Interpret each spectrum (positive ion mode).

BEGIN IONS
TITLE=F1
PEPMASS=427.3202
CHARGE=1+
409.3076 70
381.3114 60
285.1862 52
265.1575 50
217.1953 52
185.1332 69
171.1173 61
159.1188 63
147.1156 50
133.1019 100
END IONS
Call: The ion is C28H43O3+. Eluted at 400 s.
Peak assignments: 285.1862 C19H25O2+ | 217.1953 C16H25+ | 185.1332 C14H17+ | 171.1173 C13H15+ | 133.1019 C10H13+

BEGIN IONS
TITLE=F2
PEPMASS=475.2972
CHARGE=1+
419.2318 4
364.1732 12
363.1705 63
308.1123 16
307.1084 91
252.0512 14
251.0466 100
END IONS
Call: Ion C28H44O4P+, likely [M+H]+ of C28H43O4P; structure open. Likely class: Organic phosphoric acids and derivatives. Eluted at 417 s.
Peak assignments: 307.1084 C16H20O4P+ | 251.0466 C12H12O4P+
Possible structures for C28H43O4P [M+H]+ (probability): bis(2,4-ditert-butylphenyl) hydrogen phosphate, CC(C)(C)c1ccc(OP(=O)(O)Oc2ccc(C(C)(C)C)cc2C(C)(C)C)c(C(C)(C)C)c1, p=0.30 | bis(2,6-ditert-butylphenyl) hydrogen phosphate, CC(C)(C)c1cccc(C(C)(C)C)c1OP(=O)(O)Oc1c(C(C)(C)C)cccc1C(C)(C)C, p=0.07 | CC(C)(C)CC(C)(C)c1ccc(OP(=O)(O)Oc2ccc(C(C)(C)CC(C)(C)C)cc2)cc1, p=0.04 | bis(3,5-ditert-butylphenyl) hydrogen phosphate, CC(C)(C)c1cc(OP(=O)(O)Oc2cc(C(C)(C)C)cc(C(C)(C)C)c2)cc(C(C)(C)C)c1, p=0.03 | none of these, p=0.56

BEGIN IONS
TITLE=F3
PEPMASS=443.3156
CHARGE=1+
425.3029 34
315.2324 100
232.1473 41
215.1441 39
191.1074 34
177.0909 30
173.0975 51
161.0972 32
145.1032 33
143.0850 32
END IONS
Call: The ion is C28H43O4+. Eluted at 411 s.
Peak assignments: 315.2324 C21H31O2+ | 232.1473 C15H20O2+• | 215.1441 C15H19O+ | 191.1074 C12H15O2+ | 177.0909 C11H13O2+ | 173.0975 C12H13O+ | 161.0972 C11H13O+ | 143.0850 C11H11+

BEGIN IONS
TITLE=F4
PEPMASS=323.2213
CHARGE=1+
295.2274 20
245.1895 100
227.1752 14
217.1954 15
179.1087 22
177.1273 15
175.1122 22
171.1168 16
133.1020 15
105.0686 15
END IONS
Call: Ion C19H31O4+, likely [M+H]+ of C19H30O4; structure open. Eluted at 373 s.
Peak assignments: 295.2274 C18H31O3+ loss of CO | 245.1895 C17H25O+ loss of C2H6O3 | 217.1954 C16H25+ | 177.1273 C12H17O+ | 175.1122 C12H15O+ | 171.1168 C13H15+ | 133.1020 C10H13+

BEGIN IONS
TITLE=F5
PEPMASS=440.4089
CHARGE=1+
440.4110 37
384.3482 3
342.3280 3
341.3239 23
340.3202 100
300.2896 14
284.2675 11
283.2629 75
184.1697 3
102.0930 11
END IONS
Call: Ion C27H54NO3+, likely [M+H]+ of C27H53NO3; structure open. Eluted at 400 s.
Peak assignments: 440.4110 C27H54NO3+ (precursor) | 340.3202 C21H42NO2+ | 300.2896 C18H38NO2+ | 283.2629 C18H35O2+
Possible structures for C27H53NO3 [M+H]+ (probability): CCCCCCCCCCCCCCCC(=O)OCCN1C(C)(C)CC(O)CC1(C)C (in silico), p=0.20 | none of these, p=0.80

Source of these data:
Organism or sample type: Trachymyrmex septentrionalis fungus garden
MS platform: maXis
Sample: extract: dichloromethane:methanol 2:1; method: C18 reversed phase, ESI positive, maXis Q-TOF; material: fungus garden
Study: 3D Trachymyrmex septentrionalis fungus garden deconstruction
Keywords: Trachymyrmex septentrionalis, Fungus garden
